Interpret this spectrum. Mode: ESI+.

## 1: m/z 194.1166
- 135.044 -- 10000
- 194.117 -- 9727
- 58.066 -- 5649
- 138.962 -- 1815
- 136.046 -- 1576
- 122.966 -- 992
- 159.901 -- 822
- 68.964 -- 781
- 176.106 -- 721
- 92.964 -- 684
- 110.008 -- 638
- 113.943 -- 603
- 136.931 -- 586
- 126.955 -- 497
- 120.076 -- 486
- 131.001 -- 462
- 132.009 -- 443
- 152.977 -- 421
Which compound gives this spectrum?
Ion C11H16NO2+, likely [M+H]+ of C11H15NO2; structure open. Estimated probability 0.93. RT = 9 s.
Peak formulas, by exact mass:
  58.066 C3H8N+
  135.044 C8H7O2+ loss of C3H9N
  176.106 C11H14NO+ loss of H2O
  194.117 C11H16NO2+ (precursor)

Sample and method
Species named by the depositors: Homo sapiens
Mass spectrometer: 6545 Q-TOF LC/MS
Title: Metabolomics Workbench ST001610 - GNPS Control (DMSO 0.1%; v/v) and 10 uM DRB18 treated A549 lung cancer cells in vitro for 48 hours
